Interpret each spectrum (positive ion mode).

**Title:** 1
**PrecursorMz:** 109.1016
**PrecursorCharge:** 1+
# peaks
67.0550 = 100 C5H7+ loss of C3H6; 109.1017 = 94 C8H13+ (precursor); 81.0706 = 38 C6H9+ loss of C2H4; 82.0658 = 30; 81.0342 = 20; 79.0550 = 10 C6H7+ loss of C2H6; 68.0584 = 9; 53.0393 = 6 C4H5+ loss of C4H8
55.0550 = 6 C4H7+ loss of C4H6; 82.0740 = 4; 69.0705 = 4 C5H9+ loss of C3H4
$$$$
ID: Composition C8H13+; not identified further. Elutes at 10.8 min.

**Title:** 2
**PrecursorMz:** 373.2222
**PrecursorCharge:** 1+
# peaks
211.1696 = 100 C13H23O2+; 177.0550 = 69 C10H9O3+; 109.1016 = 52 C8H13+; 135.1172 = 51 C10H15+; 145.0288 = 46 C9H5O2+; 137.0601 = 39 C8H9O2+; 193.1593 = 30 C13H21O+; 201.0544 = 27
175.1485 = 22 C13H19+; 95.0861 = 18 C7H11+; 212.1730 = 18; 119.0857 = 17 C9H11+; 107.0497 = 16 C7H7O+; 106.0504 = 13; 117.0340 = 13 C8H5O+; 147.0442 = 12 C9H7O2+
325.1086 = 12; 81.0705 = 8 C6H9+
$$$$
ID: C19H33O7+; most likely C19H32O7 as [M+H]+. No structure assigned. Elutes at 10.8 min.

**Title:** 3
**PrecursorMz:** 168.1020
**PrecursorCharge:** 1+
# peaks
150.0916 = 100 C9H12NO+ loss of H2O; 168.1021 = 50 C9H14NO2+ (precursor); 81.0706 = 18 C6H9+ loss of C3H5NO2; 109.0653 = 16 C7H9O+ loss of C2H5NO; 122.0969 = 14 C8H12N+ loss of CH2O2; 123.0807 = 14 C8H11O+ loss of CH3NO; 151.0951 = 13; 151.0866 = 12
127.0394 = 10; 126.0555 = 10 C6H8NO2+ loss of C3H6; 95.0861 = 8 C7H11+ loss of C2H3NO2; 107.0734 = 8; 111.0446 = 8 C6H7O2+ loss of C3H7N; 98.9846 = 7; 67.0550 = 7 C5H7+; 81.0342 = 7 C5H5O+ loss of C4H9NO
141.0551 = 6; 109.1017 = 6 C8H13+ loss of CHNO2
$$$$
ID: Composition C9H14NO2+; not identified further. Elutes at 10.8 min.

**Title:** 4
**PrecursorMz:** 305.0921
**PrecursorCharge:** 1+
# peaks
259.0870 = 100 C17H11N2O+ loss of CH2O2; 305.0925 = 94 C18H13N2O3+ (precursor); 277.0977 = 70 C17H13N2O2+ loss of CO; 260.0902 = 19; 278.1010 = 14
$$$$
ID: C18H13N2O3+; most likely C18H12N2O3 as [M+H]+. No structure assigned. Elutes at 10.9 min.
Ranked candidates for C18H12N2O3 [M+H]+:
O=C(O)c1cc2c([nH]c3ccccc32)c(-c2ccc(O)cc2)n1: 47%
O=C(O)c1cc2c([nH]c3ccccc32)c(-c2cccc(O)c2)n1: 13%
6-phenoxy-9H-pyrido[3,4-b]indole-3-carboxylic acid, O=C(O)c1cc2c(cn1)[nH]c1ccc(Oc3ccccc3)cc12: 5%
something else: 35%

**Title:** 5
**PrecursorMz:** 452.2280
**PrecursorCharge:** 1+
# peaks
209.0812 = 100 C11H13O4+; 149.0599 = 23 C9H9O2+; 177.0549 = 14 C10H9O3+; 181.0864 = 14 C10H13O3+; 210.0847 = 12; 121.0654 = 11 C8H9O+; 107.0499 = 8 C7H7O+; 93.0340 = 6 C6H5O+
351.2146 = 6; 106.0417 = 6; 153.0918 = 5 C9H13O2+; 369.2256 = 5; 137.0597 = 5 C8H9O2+
$$$$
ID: C23H34NO8+; most likely C23H30O8 as [M+NH4]+. No structure assigned. Elutes at 10.9 min.
Ranked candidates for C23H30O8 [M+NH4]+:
Myristicanol A, COc1cc(C(O)C(C)Oc2c(OC)cc(C=CCO)cc2OC)cc(OC)c1OC: 15%
COc1cc(C(OC)C(C)Oc2c(OC)cc(C=CCO)cc2OC)cc(OC)c1O (in silico): 8%
something else: 77%

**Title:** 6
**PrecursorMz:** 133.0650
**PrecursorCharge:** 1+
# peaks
105.0704 = 100 C8H9+ loss of CO; 133.0651 = 67 C9H9O+ (precursor); 91.0548 = 26 C7H7+ loss of C2H2O; 106.0736 = 17; 105.0340 = 9 C7H5O+ loss of C2H4; 79.0549 = 8 C6H7+ loss of C3H2O; 88.0763 = 8; 78.0470 = 7
116.0711 = 7; 106.0657 = 6; 131.0859 = 6; 70.0659 = 6; 93.0704 = 5; 118.0418 = 5; 106.0417 = 5; 60.0451 = 4
$$$$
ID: Composition C9H9O+; not identified further. Elutes at 10.9 min.

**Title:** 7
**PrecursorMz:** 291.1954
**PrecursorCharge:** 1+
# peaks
291.1958 = 100 C18H27O3+ (precursor); 91.0548 = 33 C7H7+; 141.0186 = 22; 273.0767 = 18; 273.1844 = 18; 107.0497 = 18 C7H7O+; 232.1330 = 16; 109.0651 = 14 C7H9O+
231.0652 = 14; 93.0706 = 13 C7H9+; 149.0962 = 13 C10H13O+; 81.0705 = 13 C6H9+; 79.0548 = 13 C6H7+; 119.0857 = 12 C9H11+; 145.1012 = 11 C11H13+; 131.0857 = 10 C10H11+
105.0702 = 10 C8H9+; 95.0497 = 10 C6H7O+
$$$$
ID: Composition C18H27O3+; not identified further. Elutes at 10.9 min.

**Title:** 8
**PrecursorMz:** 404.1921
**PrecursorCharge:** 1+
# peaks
179.0707 = 100 C10H11O3+; 272.1510 = 71 C13H22NO5+; 123.0442 = 56 C7H7O2+; 167.0708 = 55 C9H11O3+; 147.0446 = 49 C9H7O2+; 161.0597 = 43 C10H9O2+; 261.1028 = 32; 107.0492 = 29 C7H7O+
247.1175 = 28; 181.0496 = 26 C9H9O4+; 209.0811 = 26 C11H13O4+; 137.0599 = 24 C8H9O2+; 229.1073 = 21 C11H17O5+; 91.0547 = 21 C7H7+; 85.0652 = 20 C5H9O+; 387.1403 = 20
127.0391 = 19 C6H7O3+; 119.0492 = 18 C8H7O+
$$$$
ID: Composition C18H30NO9+; not identified further. Elutes at 10.9 min.

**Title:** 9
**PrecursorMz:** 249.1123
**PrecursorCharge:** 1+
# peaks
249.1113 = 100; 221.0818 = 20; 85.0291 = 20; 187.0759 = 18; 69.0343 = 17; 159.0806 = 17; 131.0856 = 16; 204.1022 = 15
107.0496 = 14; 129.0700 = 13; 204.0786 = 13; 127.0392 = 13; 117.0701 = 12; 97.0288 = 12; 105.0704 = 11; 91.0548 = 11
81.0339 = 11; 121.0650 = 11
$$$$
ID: Unknown. Elutes at 10.9 min.

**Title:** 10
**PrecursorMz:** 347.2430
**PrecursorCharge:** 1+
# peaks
293.2118 = 100 C18H29O3+ loss of 3 H2O; 81.0706 = 84 C6H9+; 69.0706 = 74 C5H9+; 93.0705 = 69 C7H9+; 275.2017 = 62 C18H27O2+ loss of H8O4; 83.0861 = 58 C6H11+; 129.0916 = 51 C7H13O2+; 67.0550 = 40 C5H7+
95.0861 = 39 C7H11+; 121.1017 = 38 C9H13+; 311.2219 = 38; 107.0496 = 37 C7H7O+; 107.0860 = 36 C8H11+; 79.0549 = 36 C6H7+; 91.0549 = 33 C7H7+; 105.0704 = 30 C8H9+
106.0504 = 30; 294.2145 = 30
$$$$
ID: C18H35O6+; most likely C18H34O6 as [M+H]+. No structure assigned. Elutes at 10.9 min.

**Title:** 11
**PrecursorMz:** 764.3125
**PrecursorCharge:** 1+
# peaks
153.0549 = 100 C8H9O3+; 325.1074 = 66 C19H17O5+; 357.1342 = 56 C20H21O6+; 387.1457 = 37 C21H23O7+; 369.1338 = 36 C21H21O6+; 339.1230 = 34; 111.0445 = 23 C6H7O2+; 125.0600 = 19 C7H9O2+
358.1370 = 17; 297.1127 = 15 C18H17O4+; 167.0703 = 13 C9H11O3+; 307.0964 = 13; 326.1123 = 13; 110.0368 = 12 C6H6O2+•; 121.0289 = 12 C7H5O2+; 340.1266 = 11
154.0582 = 9; 137.0598 = 9 C8H9O2+
$$$$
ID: C37H50NO16+; most likely C37H46O16 as [M+NH4]+. No structure assigned. Elutes at 11.0 min.

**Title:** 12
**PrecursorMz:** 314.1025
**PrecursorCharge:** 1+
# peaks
131.0495 = 100 C9H7O+; 167.0342 = 63 C8H7O4+; 148.0760 = 43 C9H10NO+; 103.0548 = 17 C8H7+; 121.0288 = 10 C7H5O2+; 132.0527 = 9; 168.0377 = 6; 149.0794 = 4
$$$$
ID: C17H16NO5+; most likely C17H15NO5 as [M+H]+. No structure assigned. Elutes at 11.0 min.

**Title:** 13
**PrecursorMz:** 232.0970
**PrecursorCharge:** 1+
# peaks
186.0917 = 100 C12H12NO+ loss of CH2O2; 91.0548 = 48 C7H7+; 158.0967 = 23 C11H12N+ loss of C2H2O3; 187.0959 = 14; 232.0959 = 8 C13H14NO3+ (precursor); 215.0828 = 6; 72.0815 = 5; 144.0810 = 5 C10H10N+ loss of C3H4O3
121.0654 = 4 C8H9O+
$$$$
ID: C13H14NO3+; most likely C13H13NO3 as [M+H]+. No structure assigned. Elutes at 11.0 min.

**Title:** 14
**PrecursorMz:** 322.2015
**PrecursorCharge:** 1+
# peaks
322.2019 = 100 C18H28NO4+ (precursor); 304.1913 = 100 C18H26NO3+ loss of H2O; 150.0917 = 66 C9H12NO+; 286.1811 = 33 C18H24NO2+ loss of 2 H2O; 305.1986 = 19; 250.1229 = 17; 70.0659 = 13 C4H8N+; 164.0707 = 12 C9H10NO2+
182.0817 = 12 C9H12NO3+; 276.1955 = 11; 159.0809 = 11 C11H11O+; 136.0758 = 10 C8H10NO+; 258.1866 = 9 C17H24NO+ loss of CH2O2 + H2O; 249.1129 = 8 C14H17O4+ loss of C4H11N; 107.0495 = 8 C7H7O+; 151.0952 = 8
91.0547 = 8 C7H7+; 137.0597 = 6 C8H9O2+
$$$$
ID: Composition C18H28NO4+; not identified further. Elutes at 11.0 min.

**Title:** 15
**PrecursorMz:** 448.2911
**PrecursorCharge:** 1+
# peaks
120.0661 = 100 C4H10NO3+; 74.0608 = 71 C3H8NO+; 102.0555 = 50 C4H8NO2+; 394.2589 = 46; 137.0598 = 29 C8H9O2+; 412.2721 = 25 C22H38NO6+ loss of 2 H2O; 430.2771 = 21; 56.0502 = 19 C3H6N+
107.0496 = 17 C7H7O+; 275.2010 = 15; 81.0705 = 14 C6H9+; 448.2888 = 13 C22H42NO8+ (precursor); 395.2633 = 13; 107.0859 = 13 C8H11+; 413.2736 = 12; 93.0705 = 12 C7H9+
79.0549 = 12 C6H7+; 105.0704 = 11 C8H9+
$$$$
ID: C22H42NO8+; most likely C22H41NO8 as [M+H]+. No structure assigned. Elutes at 11.0 min.

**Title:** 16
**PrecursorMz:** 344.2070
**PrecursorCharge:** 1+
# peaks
106.0504 = 100 C3H8NO3+; 327.0980 = 72; 60.0453 = 50 C2H6NO+; 326.1959 = 41; 119.0861 = 38 C9H11+; 291.1952 = 38; 79.0549 = 38 C6H7+; 93.0705 = 37 C7H9+
81.0706 = 36 C6H9+; 225.1492 = 33 C13H21O3+; 221.1543 = 33 C14H21O2+; 91.0548 = 32 C7H7+; 299.1035 = 31; 326.2330 = 30; 327.1987 = 30; 108.0812 = 29 C7H10N+
308.1856 = 28; 67.0551 = 28 C5H7+
$$$$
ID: C17H30NO6+; most likely C17H29NO6 as [M+H]+. No structure assigned. Elutes at 11.0 min.

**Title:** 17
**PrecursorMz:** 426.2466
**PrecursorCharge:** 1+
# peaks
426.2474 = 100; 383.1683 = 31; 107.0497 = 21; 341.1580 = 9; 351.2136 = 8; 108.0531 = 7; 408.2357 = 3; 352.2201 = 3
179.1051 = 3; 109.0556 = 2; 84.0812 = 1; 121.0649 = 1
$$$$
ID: Unknown. Elutes at 11.0 min.

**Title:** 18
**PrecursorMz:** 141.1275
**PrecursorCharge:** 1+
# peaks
141.1277 = 100 C9H17O+ (precursor); 71.0863 = 95 C5H11+ loss of C4H6O; 71.0499 = 65 C4H7O+ loss of C5H10; 99.0811 = 55 C6H11O+ loss of C3H6; 81.0706 = 27 C6H9+ loss of C3H8O; 124.0396 = 14; 72.0896 = 10; 67.0550 = 9 C5H7+ loss of C4H10O
96.0451 = 8; 95.0862 = 8 C7H11+ loss of C2H6O; 100.0843 = 7; 53.0031 = 7; 96.0815 = 5; 72.0533 = 5; 85.0653 = 4 C5H9O+ loss of C4H8
$$$$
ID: Composition C9H17O+; not identified further. Elutes at 11.0 min.

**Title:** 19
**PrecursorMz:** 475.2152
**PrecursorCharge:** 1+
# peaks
475.2148 = 100 C20H36NaO11+ (precursor); 313.1628 = 35 C14H26NaO6+; 267.1573 = 9 C13H24NaO4+; 314.1658 = 6; 107.0496 = 6 C7H7O+; 251.1623 = 6 C13H24NaO3+; 203.0530 = 4 C6H12NaO6+; 295.1522 = 3 C14H24NaO5+
313.1970 = 2; 84.0815 = 2; 148.0605 = 2
$$$$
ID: C20H36NaO11+; most likely C20H36O11 as [M+Na]+. No structure assigned. Elutes at 11.0 min.

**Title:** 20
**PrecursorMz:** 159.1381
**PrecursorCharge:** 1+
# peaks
141.1276 = 100 C9H17O+ loss of H2O; 71.0863 = 53 C5H11+ loss of C4H8O2; 71.0499 = 39 C4H7O+ loss of C5H12O; 99.0811 = 35 C6H11O+ loss of C3H8O; 131.0859 = 16; 142.1310 = 15; 81.0706 = 15 C6H9+ loss of C3H10O2; 132.0811 = 14
114.0555 = 12; 117.0703 = 10; 72.0452 = 10; 72.0816 = 7; 114.0919 = 7; 142.0867 = 7; 91.0548 = 6; 68.0503 = 6
69.0343 = 6 C4H5O+ loss of C5H14O; 67.0551 = 6 C5H7+ loss of C4H12O2
$$$$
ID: C9H19O2+; most likely C9H18O2 as [M+H]+. No structure assigned. Elutes at 11.0 min.
Ranked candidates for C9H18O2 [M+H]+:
1-hydroxynonan-4-one, CCCCCC(=O)CCCO: 19%
something else: 81%

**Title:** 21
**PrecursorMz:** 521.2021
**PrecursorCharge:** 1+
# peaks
181.0499 = 100 C9H9O4+; 521.2000 = 38 C26H33O11+ (precursor); 137.0601 = 38 C8H9O2+; 503.1921 = 24 C26H31O10+ loss of H2O; 371.1505 = 17 C21H23O6+; 167.0706 = 11 C9H11O3+; 365.1404 = 10; 131.0493 = 9 C9H7O+
85.0290 = 8 C4H5O2+; 182.0536 = 8; 189.0916 = 8 C12H13O2+; 504.1966 = 8; 177.0553 = 7 C10H9O3+; 369.1356 = 7 C21H21O6+; 175.0761 = 7 C11H11O2+; 485.1825 = 6 C26H29O9+ loss of 2 H2O
163.0753 = 5 C10H11O2+; 255.1586 = 4
$$$$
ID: C26H33O11+; most likely C26H32O11 as [M+H]+. No structure assigned. Elutes at 11.1 min.

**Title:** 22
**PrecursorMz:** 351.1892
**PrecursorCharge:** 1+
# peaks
351.1885 = 100 C16H28N2NaO5+ (precursor); 189.0550 = 69 C11H9O3+; 190.0582 = 20; 204.1369 = 11 C11H19NNaO+; 161.0602 = 10 C10H9O2+; 151.0481 = 10 C5H8N2NaO2+; 152.0320 = 9 C5H7NNaO3+; 85.0290 = 8 C4H5O2+
169.0587 = 8 C5H10N2NaO3+; 60.0453 = 7 C2H6NO+; 334.1625 = 7; 69.0342 = 6 C4H5O+; 319.0963 = 5; 223.1306 = 5; 81.0339 = 4 C5H5O+; 123.0529 = 4 C4H8N2NaO+
207.0655 = 4; 306.1670 = 4
$$$$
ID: C16H28N2NaO5+; most likely C16H28N2O5 as [M+Na]+. No structure assigned. Elutes at 11.1 min.

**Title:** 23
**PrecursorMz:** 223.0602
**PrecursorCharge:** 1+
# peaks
223.0604 = 100 C11H11O5+ (precursor); 163.0392 = 69 C9H7O3+ loss of C2H4O2; 91.0548 = 48 C7H7+; 135.0445 = 48 C8H7O2+ loss of C3H4O3; 208.0370 = 38 C10H8O5+•; 195.0656 = 36 C10H11O4+ loss of CO; 180.0420 = 32 C9H8O4+•; 79.0549 = 31 C6H7+
68.9979 = 30 C3HO2+; 165.0548 = 25 C9H9O3+ loss of C2H2O2; 121.0652 = 23 C8H9O+; 93.0705 = 22 C7H9+; 107.0496 = 21 C7H7O+; 139.0756 = 21 C8H11O2+ loss of C3O3; 119.0496 = 20 C8H7O+; 167.0708 = 15 C9H11O3+ loss of C2O2
95.0498 = 14 C6H7O+; 117.0339 = 14 C8H5O+
$$$$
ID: Composition C11H11O5+; not identified further. Elutes at 11.1 min.

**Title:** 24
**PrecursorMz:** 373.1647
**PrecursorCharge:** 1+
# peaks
175.0757 = 100 C11H11O2+; 167.0706 = 64 C9H11O3+; 193.0863 = 52 C11H13O3+; 355.1546 = 22 C21H23O5+ loss of H2O; 176.0791 = 13; 133.0653 = 12 C9H9O+; 105.0704 = 11 C8H9+; 161.0601 = 11 C10H9O2+
147.0807 = 10 C10H11O+; 187.0758 = 10 C12H11O2+; 119.0860 = 8 C9H11+; 168.0740 = 7; 201.0913 = 6 C13H13O2+; 194.0898 = 6; 356.1578 = 6; 91.0549 = 6 C7H7+
132.0575 = 6; 373.1648 = 6 C21H25O6+ (precursor)
$$$$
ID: Composition C21H25O6+; not identified further. Elutes at 11.1 min.
Ranked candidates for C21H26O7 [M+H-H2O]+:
COc1cc(CC(CO)c2cc(C=CCO)cc(OC)c2O)cc(OC)c1O (in silico): 10%
something else: 90%

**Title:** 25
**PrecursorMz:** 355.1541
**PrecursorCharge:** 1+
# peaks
175.0757 = 100 C11H11O2+; 355.1543 = 49 C21H23O5+ (precursor); 167.0706 = 41 C9H11O3+; 193.0863 = 25 C11H13O3+; 169.0650 = 16 C12H9O+; 147.0807 = 16 C10H11O+; 176.0790 = 15; 161.0599 = 9 C10H9O2+
201.0913 = 7 C13H13O2+; 141.0701 = 7 C11H9+; 133.0653 = 6 C9H9O+; 119.0859 = 6 C9H11+; 105.0705 = 5 C8H9+; 168.0739 = 5; 91.0548 = 4 C7H7+; 129.0705 = 4 C10H9+
$$$$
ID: Composition C21H23O5+; not identified further. Elutes at 11.1 min.

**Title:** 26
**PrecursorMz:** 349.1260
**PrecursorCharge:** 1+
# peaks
349.1261 = 100 C16H22NaO7+ (precursor); 232.0710 = 33 C11H13NaO4+•; 233.0751 = 5; 107.0497 = 5 C7H7O+; 60.0452 = 4; 318.1082 = 3; 177.0549 = 3 C10H9O3+; 217.0478 = 2 C10H10NaO4+
290.1856 = 2; 181.0496 = 2 C9H9O4+; 332.1469 = 2; 303.1220 = 2 C15H20NaO5+ loss of CH2O2; 93.0703 = 2 C7H9+; 319.1121 = 2; 149.0598 = 2 C9H9O2+; 291.1712 = 2
$$$$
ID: C16H22NaO7+; most likely C16H22O7 as [M+Na]+. No structure assigned. Elutes at 11.1 min.
Ranked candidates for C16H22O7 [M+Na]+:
COc1cc(C=CCO)cc(OC)c1OC(CO)COC(C)=O (in silico): 7%
COC(=O)C(C)(O)COc1c(OC)cc(C=CCO)cc1OC (in silico): 3%
something else: 90%

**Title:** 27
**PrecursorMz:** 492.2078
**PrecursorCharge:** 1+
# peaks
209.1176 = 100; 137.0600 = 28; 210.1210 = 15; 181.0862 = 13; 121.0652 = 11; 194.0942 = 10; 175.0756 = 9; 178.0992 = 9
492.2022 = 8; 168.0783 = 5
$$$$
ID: No confident match or formula. Elutes at 11.1 min.

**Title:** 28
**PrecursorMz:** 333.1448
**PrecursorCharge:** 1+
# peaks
162.0553 = 100 C9H8NO2+; 315.1340 = 64; 137.0601 = 42 C8H9O2+; 167.0706 = 41 C9H11O3+; 180.0659 = 19 C9H10NO3+; 287.1396 = 17 C16H19N2O3+ loss of CH2O2; 227.1190 = 15 C14H15N2O+; 272.1162 = 14 C15H16N2O3+•
316.1388 = 12; 107.0495 = 10 C7H7O+; 163.0583 = 9; 255.1131 = 9 C15H15N2O2+ loss of C2H6O3; 269.1289 = 8 C16H17N2O2+ loss of CH2O2 + H2O; 288.0995 = 8; 98.9845 = 5
$$$$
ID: Composition C17H21N2O5+; not identified further. Elutes at 11.2 min.

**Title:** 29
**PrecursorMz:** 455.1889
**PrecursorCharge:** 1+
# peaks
455.1891 = 100 C20H32NaO10+ (precursor); 293.1366 = 16 C14H22NaO5+; 203.0529 = 9 C6H12NaO6+; 294.1396 = 2; 231.1358 = 2 C13H20NaO2+; 303.0694 = 1 C10H16NaO9+; 143.0317 = 1 C4H8NaO4+; 275.1251 = 1
$$$$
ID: C20H32NaO10+; most likely C20H32O10 as [M+Na]+. No structure assigned. Elutes at 11.2 min.

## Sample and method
Source: Cyrtopodium glutiniferum
Instrument: Q Exactive Plus
Preparation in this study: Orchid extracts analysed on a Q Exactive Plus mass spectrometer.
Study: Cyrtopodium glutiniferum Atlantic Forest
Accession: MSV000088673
